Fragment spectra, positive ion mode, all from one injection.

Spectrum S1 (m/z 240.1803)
- major (>25%): 89.0602 [C4H9O2+]	133.0860	195.1227 [C8H19O5+ (loss of C2H7N)]
- moderate (5-25%): 90.0635	99.0444 [C5H7O2+]	107.0705 [C4H11O3+]	117.0549 [C5H9O3+]	123.0807	124.0840	127.0391	134.0892	151.0966 [C6H15O4+ (loss of C4H11NO)]	159.0652	177.1123 [C8H17O4+ (loss of C2H9NO)]
- minor (<5%): 84.0813	85.0290	87.0447	118.0583
Result: Ion C10H26NO5+, likely [M+NH4]+ of C10H22O5; structure open. Likely class: Organooxygen compounds. (p = 0.91). It comes off at 1.5 min.
Ranked candidates for C10H22O5 [M+NH4]+: 3,6,9,12-Tetraoxatetradecan-1-ol, CCOCCOCCOCCOCCO 0.43 | not listed 0.57

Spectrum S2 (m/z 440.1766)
- major (>25%): 84.0450 [C4H6NO+]	126.0552 [C6H8NO2+]	127.0392 [C6H7O3+]	138.0550 [C7H8NO2+]	204.0867 [C8H14NO5+]
- moderate (5-25%): 99.0445 [C5H7O2+]	144.0656 [C6H10NO3+]	155.0338 [C7H7O4+]	159.0653 [C7H11O4+]	168.0656 [C8H10NO3+]	186.0761 [C8H12NO4+]	187.0601 [C8H11O5+]
- minor (<5%): 85.0290	96.0449 [C5H6NO+]	97.0289	98.0605	111.0447	162.0764 [C6H12NO4+]
Result: Ion C17H30NO12+, likely [M+H]+ of C17H29NO12; structure open. Likely class: Organooxygen compounds. (p = 0.97). It comes off at 1.5 min.

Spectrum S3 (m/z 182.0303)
- major (>25%): 78.9677 [CH3S2+]	87.0446 [C4H7O2+ (loss of CH5NS2)]	134.0271 [C4H8NO2S+ (loss of CH4S)]
- moderate (5-25%): 88.0398 [C3H6NO2+ (loss of C2H6S2)]	132.0445	165.0038 [C5H9O2S2+ (loss of NH3)]
- minor (<5%): 122.0094	164.0703
Result: Ion C5H12NO2S2+, likely [M+H]+ of C5H11NO2S2; structure open. Likely class: Carboxylic acids and derivatives. (p = 0.99). It comes off at 1.6 min.

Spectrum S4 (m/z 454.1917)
- major (>25%): 84.0450 [C4H6NO+]	126.0551 [C6H8NO2+]	127.0391 [C6H7O3+]	138.0550 [C7H8NO2+]	144.0656 [C6H10NO3+]	186.0761 [C8H12NO4+]	187.0601 [C8H11O5+]	204.0867 [C8H14NO5+]
- moderate (5-25%): 96.0449 [C5H6NO+]	98.0605 [C5H8NO+]	99.0445 [C5H7O2+]	111.0444 [C6H7O2+]	155.0339 [C7H7O4+]	159.0651 [C7H11O4+]	168.0655 [C8H10NO3+]	169.0495 [C8H9O4+]	236.1127 [C9H18NO6+]
- minor (<5%): 97.0289 [C5H5O2+]
Result: Ion formula C18H32NO12+; adduct and structure open. Likely class: Organooxygen compounds. (p = 1.00). It comes off at 1.7 min.

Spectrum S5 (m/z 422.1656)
- major (>25%): 99.0445 [C5H7O2+]	126.0551 [C6H8NO2+]	127.0392 [C6H7O3+]	138.0550 [C7H8NO2+]	144.0656 [C6H10NO3+]	186.0761 [C8H12NO4+]	187.0601 [C8H11O5+]	204.0867 [C8H14NO5+]
- moderate (5-25%): 84.0450 [C4H6NO+]	85.0290 [C4H5O2+]	96.0448 [C5H6NO+]	97.0289 [C5H5O2+]	98.0605 [C5H8NO+]	111.0444 [C6H7O2+]	155.0338 [C7H7O4+]	159.0652 [C7H11O4+]	168.0655 [C8H10NO3+]	169.0495 [C8H9O4+]
Result: Ion formula C17H28NO11+; adduct and structure open. Likely class: Organooxygen compounds. (p = 1.00). It comes off at 1.8 min.

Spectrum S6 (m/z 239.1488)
- major (>25%): 89.0602 [C4H9O2+]	133.0860
- moderate (5-25%): 139.0753 [C8H11O2+]	221.1535	239.1461
- minor (<5%): 112.0396	122.0094	123.0806	144.0655	151.0965	153.0910	177.1122	189.1273	191.0484	195.1228
Result: Ion formula C10H23O6+; adduct and structure open. Likely class: Organooxygen compounds. Possibly formed in the source. (p = 1.00). It comes off at 1.8 min.

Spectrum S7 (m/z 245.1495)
- major (>25%): 146.0812 [C6H12NO3+ (loss of C5H9NO)]
- moderate (5-25%): 86.0606 [C4H8NO+]	245.1503 [precursor]
- minor (<5%): 86.0970
Result: Ion C11H21N2O4+, likely [M+H]+ of C11H20N2O4; structure open. Likely class: Carboxylic acids and derivatives. (p = 0.89). It comes off at 1.9 min.

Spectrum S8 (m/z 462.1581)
- major (>25%): 462.1583 [precursor]
- moderate (5-25%): 226.0686 [C8H13NNaO5+]	259.0789 [C9H16NaO7+]
- minor (<5%): 84.0448 [C4H6NO+]	84.0813 [C5H10N+]	86.0971 [C5H12N+]	89.0603 [C4H9O2+]	116.0711 [C5H10NO2+]	129.1024	130.0864 [C6H12NO2+]	133.0861	144.0662 [C6H10NO3+]	173.0922	173.1286	208.0583 [C8H11NNaO4+]	230.1138	283.1754 [C12H27O7+]	444.1475 [C17H27NNaO11+ (loss of H2O)]
Result: Ion C17H29NNaO12+, likely [M+Na]+ of C17H29NO12; structure open. Likely class: Organooxygen compounds. (p = 0.96). It comes off at 2.0 min.

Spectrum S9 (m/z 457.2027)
- major (>25%): 126.0551 [C6H8NO2+]	127.0391 [C6H7O3+]	138.0550 [C7H8NO2+]	144.0655 [C6H10NO3+]	186.0760 [C8H12NO4+]	187.0600 [C8H11O5+]	204.0866 [C8H14NO5+]
- moderate (5-25%): 84.0449 [C4H6NO+]	96.0448 [C5H6NO+]	98.0605 [C5H8NO+]	99.0445 [C5H7O2+]	155.0338 [C7H7O4+]	159.0649 [C7H11O4+]	168.0655 [C8H10NO3+]	222.0971 [C8H16NO6+]	422.1655 [C17H28NO11+ (loss of H2O + NH3)]
- minor (<5%): 111.0444	358.1122
Result: Ion C17H33N2O12+, likely [M+NH4]+ of C17H29NO12; structure open. Likely class: Organooxygen compounds. (p = 0.93). It comes off at 2.1 min.

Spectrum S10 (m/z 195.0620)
- major (>25%): 106.9987 [C3H7S2+ (loss of C3H8N2O)]	118.0323 [C4H8NOS+ (loss of C2H7NS)]	147.0586 [C5H11N2OS+ (loss of CH4S)]
- moderate (5-25%): 78.9677 [CH3S2+]	89.0602	124.0251 [C3H10NS2+ (loss of C3H5NO)]	178.0354 [C6H12NOS2+ (loss of NH3)]	195.0623 [precursor]
- minor (<5%): 77.0062 [C2H5OS+]	100.0761	130.0322	133.0860
Result: Ion C6H15N2OS2+, likely [M+H]+ of C6H14N2OS2; structure open. (p = 0.99). It comes off at 2.1 min.

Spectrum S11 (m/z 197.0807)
- major (>25%): 81.0341 [C5H5O+]	99.0445 [C5H7O2+ (loss of C5H6O2)]
- moderate (5-25%): 95.0496 [C6H7O+]	95.0860 [C7H11+]	107.0495 [C7H7O+ (loss of C3H6O3)]	107.0859 [C8H11+ (loss of C2H2O4)]	108.9945	109.1015 [C8H13+ (loss of C2O4)]	120.0809	123.0807	133.1013	135.1170	137.0961	141.0546 [C7H9O3+ (loss of C3H4O)]	161.0961	169.0496 [C8H9O4+ (loss of C2H4)]	179.1063	197.0806 [precursor]
Result: Ion formula C10H13O4+; adduct and structure open. (p = 0.99). It comes off at 2.4 min.

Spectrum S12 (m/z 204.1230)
- major (>25%): 101.0601 [C5H9O2+]	154.0862 [C8H12NO2+ (loss of CH6O2)]	172.0967 [C8H14NO3+ (loss of CH4O)]
- moderate (5-25%): 76.0763 [C3H10NO+]	98.0605 [C5H8NO+]	109.0651 [C7H9O+ (loss of C2H9NO3)]	126.0551 [C6H8NO2+ (loss of C3H10O2)]	126.0914 [C7H12NO+ (loss of C2H6O3)]	129.0547 [C6H9O3+ (loss of C3H9NO)]	144.0655 [C6H10NO3+ (loss of C3H8O)]	144.1019 [C7H14NO2+ (loss of C2H4O2)]	204.1225 [precursor]
- minor (<5%): 84.0449	120.0809	138.0549 [C7H8NO2+ (loss of C2H10O2)]	169.0859
Result: Ion formula C9H18NO4+; adduct and structure open. (p = 1.00). It comes off at 2.4 min.

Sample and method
Source given for the study: environmental samples
Acquired on: Q Exactive
Sample: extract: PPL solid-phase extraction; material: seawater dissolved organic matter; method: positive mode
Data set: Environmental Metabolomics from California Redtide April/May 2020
Keywords: DOM, Environmental Metabolomics, Red Tide, Bloom
